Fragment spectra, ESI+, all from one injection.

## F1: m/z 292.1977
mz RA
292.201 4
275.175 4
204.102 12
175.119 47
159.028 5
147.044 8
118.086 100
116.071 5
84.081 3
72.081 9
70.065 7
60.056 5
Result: Ion formula probably C11H26N5O4+. This ion alone may not settle the call. Estimated probability 0.78. Retention time: 0.2 min.
Peak assignments: 70.065 = C4H8N+; 72.081 = C4H10N+; 116.071 = C5H10NO2+ (loss of C6H16N4O2); 118.086 = C5H12NO2+ (loss of C6H14N4O2); 175.119 = C6H15N4O2+ (loss of C5H11NO2); 292.201 = C11H26N5O4+ (precursor)

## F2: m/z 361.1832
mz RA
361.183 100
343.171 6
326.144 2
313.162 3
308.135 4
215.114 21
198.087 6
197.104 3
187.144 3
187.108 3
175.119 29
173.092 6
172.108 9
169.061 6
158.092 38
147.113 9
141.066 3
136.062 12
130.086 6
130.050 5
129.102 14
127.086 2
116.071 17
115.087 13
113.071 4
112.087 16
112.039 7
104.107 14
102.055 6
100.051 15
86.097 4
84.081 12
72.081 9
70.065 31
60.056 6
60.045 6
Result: Likely formula C13H24N6O6 ([M+H]+, ion C13H25N6O6+). Likely class: Polypeptides. Estimated probability 0.93. Retention time: 0.3 min.
Peak assignments: 60.045 = C2H6NO+; 70.065 = C4H8N+; 72.081 = C4H10N+; 84.081 = C5H10N+; 86.097 = C5H12N+; 100.051 = C3H6N3O+; 102.055 = C4H8NO2+; 104.107 = C5H14NO+; 112.039 = C5H6NO2+; 112.087 = C5H10N3+; 113.071 = C5H9N2O+; 115.087 = C5H11N2O+; 116.071 = C5H10NO2+; 127.086 = C6H11N2O+; 129.102 = C6H13N2O+; 130.050 = C5H8NO3+; 130.086 = C6H12NO2+; 136.062 = C5H6N5+; 141.066 = C6H9N2O2+; 147.113 = C6H15N2O2+; 158.092 = C6H12N3O2+; 169.061 = C7H9N2O3+ (loss of C6H16N4O3); 172.108 = C7H14N3O2+ (loss of C6H11N3O4); 173.092 = C7H13N2O3+ (loss of C6H12N4O3); 175.119 = C6H15N4O2+ (loss of C7H10N2O4); 187.108 = C8H15N2O3+ (loss of C5H10N4O3); 187.144 = C9H19N2O2+ (loss of C4H6N4O4); 197.104 = C8H13N4O2+ (loss of C5H12N2O4); 198.087 = C8H12N3O3+ (loss of C5H13N3O3); 215.114 = C8H15N4O3+ (loss of C5H10N2O3); 308.135 = C13H18N5O4+ (loss of 2 H2O + NH3); 313.162 = C12H21N6O4+ (loss of CH4O2); 343.171 = C13H23N6O5+ (loss of H2O); 361.183 = C13H25N6O6+ (precursor)

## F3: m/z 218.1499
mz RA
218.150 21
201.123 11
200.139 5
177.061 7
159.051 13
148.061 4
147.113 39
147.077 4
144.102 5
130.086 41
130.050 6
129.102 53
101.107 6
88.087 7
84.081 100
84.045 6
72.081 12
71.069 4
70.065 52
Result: Level 3: related to the [M+H]+ ion of Lys-C4:0, CCCC(=O)NC(CCCCN)C(=O)O, with +N -CH (+0.9952 Da). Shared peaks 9, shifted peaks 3. Likely C9H19N3O3, observed as [M+H]+. The scaffold is a hypothesis. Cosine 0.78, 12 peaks. Retention time: 0.2 min.
Peak assignments: 70.065 = C4H8N+ (loss of C5H12N2O3); 72.081 = C4H10N+ (loss of C5H10N2O3); 84.081 = C5H10N+ (loss of C4H10N2O3); 101.107 = C5H13N2+ (loss of C4H7NO3); 129.102 = C6H13N2O+ (loss of C3H7NO2); 130.086 = C6H12NO2+ (loss of C3H8N2O); 147.113 = C6H15N2O2+ (loss of C3H5NO); 200.139 = C9H18N3O2+ (loss of H2O); 201.123 = C9H17N2O3+ (loss of NH3); 218.150 = C9H20N3O3+ (precursor)

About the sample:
Organism or sample type: Mus musculus
MS platform: Q Exactive
This injection: extract: methanol-water (1:1); method: reverse phase C18, positive ESI, Q Exactive; material: jejunum
Project: ABX 3D Mouse Plates 1-16
